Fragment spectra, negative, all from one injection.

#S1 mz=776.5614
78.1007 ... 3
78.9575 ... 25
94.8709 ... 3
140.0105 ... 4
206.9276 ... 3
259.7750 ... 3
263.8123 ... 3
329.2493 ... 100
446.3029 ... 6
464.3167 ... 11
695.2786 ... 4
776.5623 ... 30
Unassigned. Observed at 12.1 min. Energy setting: 40.

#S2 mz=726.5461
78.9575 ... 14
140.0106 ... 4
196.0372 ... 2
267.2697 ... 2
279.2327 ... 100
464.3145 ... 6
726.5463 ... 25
Fragment formulas: 464.3145 C23H47NO6P-, 279.2327 C18H31O2-. C41H77NO7P-; most likely C41H78NO7P as [M-H]-. No structure assigned. Likely class: Glycerophospholipids. (p = 0.98). Observed at 12.2 min. Energy setting: 40.

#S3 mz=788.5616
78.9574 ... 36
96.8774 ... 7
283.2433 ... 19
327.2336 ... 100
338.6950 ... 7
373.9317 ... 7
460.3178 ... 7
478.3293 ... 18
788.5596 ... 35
Peaks explained: 478.3293 C24H49NO6P-, 327.2336 C22H31O2-, 283.2433 C21H31-. C46H79NO7P-; most likely C46H80NO7P as [M-H]-. No structure assigned. Likely class: Glycerophospholipids. (p = 0.93). Observed at 12.2 min. Energy setting: 40.

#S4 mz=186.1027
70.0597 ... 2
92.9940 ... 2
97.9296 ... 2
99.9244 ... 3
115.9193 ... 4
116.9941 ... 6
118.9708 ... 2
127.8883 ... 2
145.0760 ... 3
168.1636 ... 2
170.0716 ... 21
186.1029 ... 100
Not annotated. Observed at 12.3 min. Energy setting: 40.

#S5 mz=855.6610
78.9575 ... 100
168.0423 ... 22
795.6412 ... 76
SM 42:3;O2, C47H91N2O6P, [M+HCOO]-; sphingomyelin by its class-specific fragments. Observed at 12.3 min. Energy setting: 40.

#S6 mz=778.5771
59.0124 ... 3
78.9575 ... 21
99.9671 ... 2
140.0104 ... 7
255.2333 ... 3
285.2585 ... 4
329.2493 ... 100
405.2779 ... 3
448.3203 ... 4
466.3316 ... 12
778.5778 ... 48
C45H81NO7P-; most likely C45H82NO7P as [M-H]-. No structure assigned. Likely class: Glycerophospholipids. (p = 1.00). Observed at 12.3 min. Energy setting: 40.

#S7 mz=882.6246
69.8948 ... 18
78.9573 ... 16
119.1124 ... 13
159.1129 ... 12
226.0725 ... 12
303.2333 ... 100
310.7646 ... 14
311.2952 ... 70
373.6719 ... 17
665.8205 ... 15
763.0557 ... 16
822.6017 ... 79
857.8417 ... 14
Fragment formulas: 822.6017 C47H85NO8P-, 311.2952 C20H39O2-, 303.2333 C20H31O2-, 226.0725 C10H12NO5-. Level 3: PC 20:0_20:4 | C48H88NO8P | [M+HCOO]-. Observed at 12.6 min. Energy setting: 40.

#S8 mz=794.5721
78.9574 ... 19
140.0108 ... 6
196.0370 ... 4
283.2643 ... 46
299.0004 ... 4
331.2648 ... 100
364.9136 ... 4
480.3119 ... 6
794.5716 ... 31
Fragments: 331.2648 C22H35O2-, 283.2643 C18H35O2-. Lipid: PE 18:0_22:4 (C45H82NO8P, [M-H]-). Observed at 12.6 min. Energy setting: 40.

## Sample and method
Organism: Mus musculus
Acquired on: Thermo Q Exactive Plus Orbitrap
Study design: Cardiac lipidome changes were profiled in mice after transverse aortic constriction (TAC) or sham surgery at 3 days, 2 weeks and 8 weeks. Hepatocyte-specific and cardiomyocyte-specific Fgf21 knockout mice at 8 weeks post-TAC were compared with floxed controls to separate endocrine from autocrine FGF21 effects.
This injection: material: heart; time: 3 days post-surgery; method: negative ion mode, reversed phase C18; treatment: sham surgery (control); genotype: Fgf21 floxed control (wild type)
Project: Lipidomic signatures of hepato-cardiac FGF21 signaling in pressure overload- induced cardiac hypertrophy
